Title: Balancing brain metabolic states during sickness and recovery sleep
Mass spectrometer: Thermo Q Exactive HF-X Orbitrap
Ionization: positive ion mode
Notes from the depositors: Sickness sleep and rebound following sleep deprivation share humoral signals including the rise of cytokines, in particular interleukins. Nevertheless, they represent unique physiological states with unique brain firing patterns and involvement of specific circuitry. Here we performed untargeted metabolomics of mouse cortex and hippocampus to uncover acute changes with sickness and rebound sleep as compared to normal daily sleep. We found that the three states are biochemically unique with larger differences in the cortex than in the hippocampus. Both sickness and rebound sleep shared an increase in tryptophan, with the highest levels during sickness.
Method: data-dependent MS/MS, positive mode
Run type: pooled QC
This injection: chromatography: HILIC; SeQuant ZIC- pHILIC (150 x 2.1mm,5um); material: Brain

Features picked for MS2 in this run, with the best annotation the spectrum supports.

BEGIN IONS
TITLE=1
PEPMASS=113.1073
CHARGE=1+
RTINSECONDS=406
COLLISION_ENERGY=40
96.0807 100 C6H10N+ (loss of NH3)
113.1072 69 precursor
70.0651 65 C4H8N+ (loss of C2H5N)
96.0273 9
95.0491 8
67.0543 7 C5H7+ (loss of CH6N2)
95.0246 5
95.0603 5
79.0541 4
95.0855 4
53.0388 3
86.0212 3
END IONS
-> C6H13N2+; most likely C6H12N2 as [M+H]+. No structure assigned.

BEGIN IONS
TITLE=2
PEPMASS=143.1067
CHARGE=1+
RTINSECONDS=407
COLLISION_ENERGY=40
97.1011 100 C7H13+ (loss of CH2O2)
59.0494 56 C3H7O+ (loss of C5H8O)
143.1064 52 precursor
55.0546 48 C4H7+ (loss of C4H8O2)
83.0858 30 C6H11+ (loss of C2H4O2)
85.0646 17 C5H9O+ (loss of C3H6O)
97.0647 14 C6H9O+ (loss of C2H6O)
57.0704 12 C4H9+ (loss of C4H6O2)
56.0494 12
END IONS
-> C8H15O2+; most likely C8H14O2 as [M+H]+. No structure assigned.

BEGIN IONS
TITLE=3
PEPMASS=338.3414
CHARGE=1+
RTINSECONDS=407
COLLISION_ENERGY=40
338.3416 100 precursor
69.0698 36 C5H9+
228.8712 28
83.0854 26 C6H11+
321.3145 26 C22H41O+ (loss of NH3)
97.1012 26 C7H13+
55.0545 20 C4H7+
71.0854 16 C5H11+
57.0701 16 C4H9+
304.2818 14
114.0916 13 C6H12NO+
135.1167 12 C10H15+
95.0855 12 C7H11+
109.1016 12 C8H13+
END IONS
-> Composition C22H44NO+; not identified further.

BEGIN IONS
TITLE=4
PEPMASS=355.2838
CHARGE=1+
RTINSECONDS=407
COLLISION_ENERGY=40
355.2839 100 precursor
57.0700 65 C4H9+
127.1117 34 C8H15O+
71.0855 24 C5H11+
155.1436 21 C10H19O+
95.0853 17 C7H11+
85.1011 13 C6H13+
81.0698 12 C6H9+
67.0542 10 C5H7+
109.1010 9 C8H13+
73.0466 7
91.0570 7
212.0190 4
240.8554 3
END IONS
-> Composition C21H39O4+; not identified further. May be an in-source fragment.

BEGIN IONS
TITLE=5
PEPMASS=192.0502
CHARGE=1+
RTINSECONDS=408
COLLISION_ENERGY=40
174.0397 100 C6H8NO5+ (loss of H2O)
85.0284 66 C4H5O2+ (loss of C2H5NO4)
146.0445 62 C5H8NO4+ (loss of CH2O2)
130.0498 47 C5H8NO3+ (loss of CH2O3)
119.0493 43
192.0503 42 precursor
84.0444 42 C4H6NO+ (loss of C2H4O5)
156.0289 28 C6H6NO4+ (loss of 2 H2O)
101.0230 24 C4H5O3+ (loss of C2H5NO3)
164.0540 24
112.0392 20 C5H6NO2+ (loss of CH4O4)
151.0278 18
69.0337 17 C4H5O+ (loss of C2H5NO5)
174.1493 14
END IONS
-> Composition C6H10NO6+; not identified further.

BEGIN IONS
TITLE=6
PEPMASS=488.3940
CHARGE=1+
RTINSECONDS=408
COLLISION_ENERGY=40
327.2527 100 C19H35O4+ (loss of C8H19NO2)
112.0505 51
57.0699 41 C4H9+
127.1112 28 C8H15O+
231.9184 15
109.1006 12 C8H13+
119.1179 10
67.0541 9 C5H7+
END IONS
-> Best ion formula, uncertain: C27H54NO6+.

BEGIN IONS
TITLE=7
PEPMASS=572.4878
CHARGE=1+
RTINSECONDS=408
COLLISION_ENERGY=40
230.9601 100
383.3140 80 C23H43O4+ (loss of C10H23NO2)
253.1782 49
360.1740 47
219.9308 47
END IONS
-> [M+NH4]+ of TG 30:0, C33H62O6 (rule-based lipid annotation). Only the total of carbons and double bonds is known.

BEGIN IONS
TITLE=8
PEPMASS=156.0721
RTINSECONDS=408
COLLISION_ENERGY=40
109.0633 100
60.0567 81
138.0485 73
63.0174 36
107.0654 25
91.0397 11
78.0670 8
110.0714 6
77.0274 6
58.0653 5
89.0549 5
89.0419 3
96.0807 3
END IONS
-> No annotation.

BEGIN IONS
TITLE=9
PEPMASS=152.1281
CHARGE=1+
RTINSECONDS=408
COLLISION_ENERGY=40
59.0492 100 C3H7O+ (loss of C3H11NO2)
73.0647 75 C4H9O+ (loss of C2H9NO2)
89.0596 30 C4H9O2+ (loss of C2H9NO)
135.1012 24 C6H15O3+ (loss of NH3)
117.0908 13 C6H13O2+ (loss of H2O + NH3)
106.0655 4
131.8862 4
END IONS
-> C6H18NO3+; most likely C6H14O3 as [M+NH4]+. No structure assigned. Likely class: Organooxygen compounds.

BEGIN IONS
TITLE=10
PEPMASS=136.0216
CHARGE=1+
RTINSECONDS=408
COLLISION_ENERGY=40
136.0215 100 precursor
109.0109 2 C6H5S+ (loss of HCN)
91.0540 1
119.0349 1
END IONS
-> Composition C7H6NS+; not identified further.

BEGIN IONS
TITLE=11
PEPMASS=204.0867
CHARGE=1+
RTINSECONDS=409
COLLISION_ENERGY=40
138.0549 100 C7H8NO2+ (loss of CH6O3)
126.0549 65 C6H8NO2+ (loss of C2H6O3)
84.0443 38 C4H6NO+ (loss of C4H8O4)
124.0869 32
144.0655 28 C6H10NO3+ (loss of C2H4O2)
85.0283 25 C4H5O2+ (loss of C4H9NO3)
168.0654 18 C8H10NO3+ (loss of 2 H2O)
96.0444 14 C5H6NO+ (loss of C3H8O4)
186.0761 12 C8H12NO4+ (loss of H2O)
98.0600 10 C5H8NO+ (loss of C3H6O4)
204.0864 8 precursor
122.0000 7
109.0285 5 C6H5O2+ (loss of C2H9NO3)
97.0285 4 C5H5O2+ (loss of C3H9NO3)
END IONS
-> Composition C8H14NO5+; not identified further. Likely class: Organooxygen compounds.

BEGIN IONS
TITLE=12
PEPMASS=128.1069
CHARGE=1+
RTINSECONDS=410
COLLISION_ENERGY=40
128.1069 100 precursor
60.0445 23 C2H6NO+ (loss of C5H8)
69.0699 21 C5H9+ (loss of C2H5NO)
58.0652 6 C3H8N+ (loss of C4H6O)
100.0757 5 C5H10NO+ (loss of C2H4)
124.1681 1
125.8778 1
END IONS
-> Composition C7H14NO+; not identified further.

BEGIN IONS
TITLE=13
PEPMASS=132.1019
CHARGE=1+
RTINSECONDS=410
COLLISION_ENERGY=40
132.1018 100 precursor
114.0913 20 C6H12NO+ (loss of H2O)
70.0651 10 C4H8N+ (loss of C2H6O2)
88.0755 7 C4H10NO+ (loss of C2H4O)
86.0963 6 C5H12N+ (loss of CH2O2)
117.0569 4
84.0809 1 C5H10N+ (loss of CH4O2)
90.0549 1
72.0443 1
115.0545 1
90.0710 1
END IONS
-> Level 3: C6H13NO2 | [M+H]+ | 4-(2-Hydroxyethyl)morpholine or isomer | OCCN1CCOCC1

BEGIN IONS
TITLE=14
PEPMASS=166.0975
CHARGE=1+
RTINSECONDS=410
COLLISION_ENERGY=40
124.0869 100 C6H10N3+ (loss of C2H2O)
166.0971 38 precursor
120.0807 17
125.0707 7 C6H9N2O+ (loss of C2H3N)
149.0712 7 C8H9N2O+ (loss of NH3)
73.0647 6 C4H9O+ (loss of C4H3N3)
74.0598 5 C3H8NO+ (loss of C5H4N2)
125.0357 4
123.0786 4
83.0601 3
END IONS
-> C8H12N3O+; most likely C8H11N3O as [M+H]+. No structure assigned.

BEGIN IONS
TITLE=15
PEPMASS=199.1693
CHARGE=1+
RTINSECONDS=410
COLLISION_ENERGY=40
69.0699 100 C5H9+ (loss of C7H14O2)
111.1167 70 C8H15+ (loss of C4H8O2)
116.9618 26
158.1540 19
55.0545 16 C4H7+ (loss of C8H16O2)
83.0856 16 C6H11+ (loss of C6H12O2)
134.9723 13
75.9355 10
199.1684 10 precursor
57.0702 10 C4H9+ (loss of C8H14O2)
163.1479 9 C12H19+ (loss of 2 H2O)
111.0440 9
74.0964 8
71.0493 8 C4H7O+ (loss of C8H16O)
END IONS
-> Composition C12H23O2+; not identified further.

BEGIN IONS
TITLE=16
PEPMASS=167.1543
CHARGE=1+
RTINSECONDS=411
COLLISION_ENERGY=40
167.1543 100 precursor
139.1231 5 C8H15N2+ (loss of C2H4)
126.1276 2 C8H16N+ (loss of C2H3N)
98.0963 2 C6H12N+ (loss of C4H7N)
138.1148 2
149.0230 1
122.0967 1 C8H12N+ (loss of C2H7N)
107.0855 1 C8H11+ (loss of C2H8N2)
70.0650 1 C4H8N+ (loss of C6H11N)
121.1015 1 C9H13+ (loss of CH6N2)
END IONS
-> Composition C10H19N2+; not identified further.

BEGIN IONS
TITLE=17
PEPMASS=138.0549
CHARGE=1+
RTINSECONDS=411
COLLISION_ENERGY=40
138.0552 100 precursor
96.0443 86 C5H6NO+ (loss of C2H2O)
69.0335 19 C4H5O+ (loss of C3H3NO)
82.0651 10 C5H8N+ (loss of C2O2)
97.0285 7 C5H5O2+ (loss of C2H3N)
91.0399 7
110.0602 5 C6H8NO+ (loss of CO)
63.0176 3
68.0496 3
58.9715 2
END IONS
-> Composition C7H8NO2+; not identified further. May be an in-source fragment.

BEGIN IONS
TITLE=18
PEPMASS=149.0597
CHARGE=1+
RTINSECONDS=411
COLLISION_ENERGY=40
121.0283 100 C7H5O2+ (loss of C2H4)
65.0386 37 C5H5+ (loss of C4H4O2)
121.0394 32
93.0334 17 C6H5O+ (loss of C3H4O)
105.0336 14 C7H5O+ (loss of C2H4O)
149.0593 13 precursor
111.0440 8 C6H7O2+ (loss of C3H2)
END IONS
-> Composition C9H9O2+; not identified further.
Chance of each structure for C9H10O3 [M+H-H2O]+: 0.20 Ethyl salicylate, CCOC(=O)c1ccccc1O; 0.03 2-Ethoxybenzoic acid, CCOc1ccccc1C(=O)O; 0.77 none of these

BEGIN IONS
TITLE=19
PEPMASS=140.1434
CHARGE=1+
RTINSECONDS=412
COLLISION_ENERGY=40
58.0653 100 C3H8N+ (loss of C6H10)
140.1433 20 precursor
116.9716 3
99.0999 2
END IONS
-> Composition C9H18N+; not identified further.

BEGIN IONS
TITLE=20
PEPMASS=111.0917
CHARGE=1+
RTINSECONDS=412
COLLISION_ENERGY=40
111.0916 100 precursor
70.0651 15 C4H8N+ (loss of C2H3N)
69.0700 7 C5H9+ (loss of CH2N2)
55.0544 3 C4H7+ (loss of C2H4N2)
93.0699 2
83.0603 2 C4H7N2+ (loss of C2H4)
78.8761 1
END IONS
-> Composition C6H11N2+; not identified further.

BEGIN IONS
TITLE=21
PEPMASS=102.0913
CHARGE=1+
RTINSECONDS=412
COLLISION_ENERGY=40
102.0913 100 precursor
74.0600 22 C3H8NO+ (loss of C2H4)
60.0809 22 C3H10N+ (loss of C2H2O)
74.0963 9 C4H12N+ (loss of CO)
58.0652 7 C3H8N+ (loss of C2H4O)
57.0700 4 C4H9+ (loss of CH3NO)
85.0278 4
56.0496 4 C3H6N+ (loss of C2H6O)
84.0806 4 C5H10N+ (loss of H2O)
60.0444 3 C2H6NO+ (loss of C3H6)
76.0758 3 C3H10NO+ (loss of C2H2)
59.0608 3
END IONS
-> Composition C5H12NO+; not identified further. Likely class: Carboxylic acids and derivatives.

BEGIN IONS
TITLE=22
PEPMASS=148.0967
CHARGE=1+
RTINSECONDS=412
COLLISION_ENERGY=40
148.0972 100 precursor
100.0756 39 C5H10NO+ (loss of CH4O2)
74.0236 19 C2H4NO2+ (loss of C4H10O)
102.0911 7 C5H12NO+ (loss of CH2O2)
98.8750 5
END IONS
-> Composition C6H14NO3+; not identified further.

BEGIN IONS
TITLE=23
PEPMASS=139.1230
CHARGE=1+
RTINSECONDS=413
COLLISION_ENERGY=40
139.1229 100 precursor
111.0916 7 C6H11N2+ (loss of C2H4)
98.0962 6 C6H12N+ (loss of C2H3N)
121.0396 4
92.1100 2
70.0650 2 C4H8N+ (loss of C4H7N)
93.0445 1
84.0807 1 C5H10N+ (loss of C3H5N)
97.0645 1
124.0990 1
81.0698 1 C6H9+ (loss of C2H6N2)
110.0835 1
END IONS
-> Composition C8H15N2+; not identified further.

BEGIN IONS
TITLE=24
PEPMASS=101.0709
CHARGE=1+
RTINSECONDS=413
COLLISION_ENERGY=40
59.0605 100 C2H7N2+ (loss of C2H2O)
55.0543 30
83.0492 16
101.0718 11 precursor
60.0447 7 C2H6NO+ (loss of C2H3N)
END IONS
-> C4H9N2O+; most likely C4H8N2O as [M+H]+. No structure assigned.

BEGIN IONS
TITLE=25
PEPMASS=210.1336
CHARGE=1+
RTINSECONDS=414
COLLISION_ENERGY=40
106.0862 100 C4H12NO2+ (loss of C4H8O3)
210.1337 91 precursor
88.0756 41 C4H10NO+ (loss of C4H10O4)
118.0862 21 C5H12NO2+ (loss of C3H8O3)
70.0650 20 C4H8N+ (loss of C4H12O5)
139.1228 6
112.1117 6 C7H14N+ (loss of CH6O5)
182.1172 6
192.1229 4
57.0337 4
149.0233 3
69.0696 2
192.1108 2
140.0701 2
END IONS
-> Composition C8H20NO5+; not identified further. Likely class: Organonitrogen compounds.

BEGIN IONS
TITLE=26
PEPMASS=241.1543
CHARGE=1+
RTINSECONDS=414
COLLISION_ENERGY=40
241.1546 100 precursor
171.1127 25 C8H15N2O2+ (loss of C4H6O)
125.1072 19 C7H13N2+ (loss of C5H8O3)
58.0652 6 C3H8N+ (loss of C9H13NO3)
84.0808 5 C5H10N+ (loss of C7H11NO3)
196.0968 3 C10H14NO3+ (loss of C2H7N)
126.0913 2 C7H12NO+ (loss of C5H9NO2)
195.1415 1
98.0967 1 C6H12N+ (loss of C6H9NO3)
128.1066 1 C7H14NO+ (loss of C5H7NO2)
71.9750 1
61.9692 1
51.9566 1
51.9104 1
END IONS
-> Best ion formula, uncertain: C12H21N2O3+.

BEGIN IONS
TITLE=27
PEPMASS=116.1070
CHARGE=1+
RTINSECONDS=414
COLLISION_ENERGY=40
98.0964 100 C6H12N+ (loss of H2O)
116.1071 75 precursor
72.0807 56 C4H10N+ (loss of C2H4O)
70.0651 41 C4H8N+ (loss of C2H6O)
74.0965 38 C4H12N+ (loss of C2H2O)
88.0760 15 C4H10NO+ (loss of C2H4)
74.9276 14
55.0546 12 C4H7+ (loss of C2H7NO)
71.0855 7 C5H11+ (loss of CH3NO)
74.9376 6
81.0702 6 C6H9+ (loss of H2O + NH3)
80.9351 6
90.8618 5
113.0698 5
END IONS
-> Composition C6H14NO+; not identified further.

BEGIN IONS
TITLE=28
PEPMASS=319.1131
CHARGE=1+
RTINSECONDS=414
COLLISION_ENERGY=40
162.0760 100 C6H12NO4+ (loss of C6H7NO4)
84.0443 90 C4H6NO+
144.0655 78 C6H10NO3+ (loss of C6H9NO5)
88.0392 65 C3H6NO2+
102.0547 33 C4H8NO2+
158.0440 19 C6H8NO4+ (loss of C6H11NO4)
130.0499 15 C5H8NO3+ (loss of C7H11NO5)
304.2920 9
255.9022 7
116.0699 6 C5H10NO2+
56.0575 6
88.9512 6
146.9974 6
END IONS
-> C12H19N2O8+; most likely C12H18N2O8 as [M+H]+. No structure assigned. Likely class: Carboxylic acids and derivatives.
Chance of each structure for C12H18N2O8 [M+H]+: 0.11 COC(=O)C(CCC(=O)O)NC(=O)C(CC(=O)O)NC(C)=O (in silico); 0.03 CC(=O)NC(CC(=O)O)C(=O)NC(CCC(=O)O)CC(=O)O; 0.86 none of these

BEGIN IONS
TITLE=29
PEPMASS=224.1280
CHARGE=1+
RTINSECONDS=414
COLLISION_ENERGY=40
224.1283 100 precursor
93.0698 50 C7H9+ (loss of C5H9NO3)
165.0546 36 C9H9O3+ (loss of C3H9N)
121.0646 20 C8H9O+ (loss of C4H9NO2)
79.0541 15 C6H7+ (loss of C6H11NO3)
91.0541 11 C7H7+ (loss of C5H11NO3)
206.1020 10
188.0916 7
58.0652 7 C3H8N+ (loss of C9H10O3)
119.0490 5 C8H7O+ (loss of C4H11NO2)
60.0808 5 C3H10N+ (loss of C9H8O3)
60.0444 4 C2H6NO+ (loss of C10H12O2)
95.0491 4 C6H7O+ (loss of C6H11NO2)
182.1024 4
END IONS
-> Composition C12H18NO3+; not identified further.
Chance of each structure for C12H18NO3 [M]+: 0.10 tyrosine betaine, C[N+](C)(C)C(Cc1ccc(O)cc1)C(=O)O; 0.05 C[N+](C)(C)CC(OC(=O)O)c1ccccc1 (in silico); 0.85 none of these

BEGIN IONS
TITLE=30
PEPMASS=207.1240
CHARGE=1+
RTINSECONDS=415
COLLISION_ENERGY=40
165.1133 100 C8H13N4+ (loss of C2H2O)
207.1238 38 precursor
83.0602 34 C4H7N2+ (loss of C6H8N2O)
148.0865 28 C8H10N3+ (loss of C2H5NO)
124.0868 25 C6H10N3+ (loss of C4H5NO)
190.0770 20
166.0974 19 C8H12N3O+ (loss of C2H3N)
74.0598 14 C3H8NO+ (loss of C7H7N3)
115.9638 12
148.0658 6
60.0445 5 C2H6NO+ (loss of C8H9N3)
120.0649 5
84.0442 4 C4H6NO+ (loss of C6H9N3)
66.0337 4
END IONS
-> Composition C10H15N4O+; not identified further.

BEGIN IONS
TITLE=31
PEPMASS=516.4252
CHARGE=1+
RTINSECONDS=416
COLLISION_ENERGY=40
355.2838 100 C21H39O4+ (loss of C8H19NO2)
57.0700 72 C4H9+
327.2516 51 C19H35O4+ (loss of C10H23NO2)
127.1117 21 C8H15O+
95.0854 17 C7H11+
304.2868 14
81.0696 13 C6H9+
231.8893 12
71.0853 11 C5H11+
67.0541 9 C5H7+
END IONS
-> Composition C29H58NO6+; not identified further. Likely class: Glycerolipids.

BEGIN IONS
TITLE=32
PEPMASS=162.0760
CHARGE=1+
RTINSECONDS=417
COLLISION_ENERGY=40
84.0443 100 C4H6NO+ (loss of C2H6O3)
144.0653 31 C6H10NO3+ (loss of H2O)
102.0548 29 C4H8NO2+ (loss of C2H4O2)
116.0704 11 C5H10NO2+ (loss of CH2O2)
162.0761 9 precursor
85.0282 5 C4H5O2+ (loss of C2H7NO2)
126.0549 5 C6H8NO2+ (loss of 2 H2O)
56.0495 4
134.0681 4
100.9540 3
END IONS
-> Composition C6H12NO4+; not identified further. Likely class: Carboxylic acids and derivatives.

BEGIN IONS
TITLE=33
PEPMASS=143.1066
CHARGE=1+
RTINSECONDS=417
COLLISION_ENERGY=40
97.1011 100 C7H13+ (loss of CH2O2)
59.0492 52 C3H7O+ (loss of C5H8O)
143.1059 49 precursor
55.0545 41 C4H7+ (loss of C4H8O2)
83.0855 28 C6H11+ (loss of C2H4O2)
69.0700 18 C5H9+ (loss of C3H6O2)
85.0650 15 C5H9O+ (loss of C3H6O)
97.0651 11 C6H9O+ (loss of C2H6O)
125.0956 10 C8H13O+ (loss of H2O)
59.9035 10
64.9110 9
END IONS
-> C8H15O2+; most likely C8H14O2 as [M+H]+. No structure assigned.
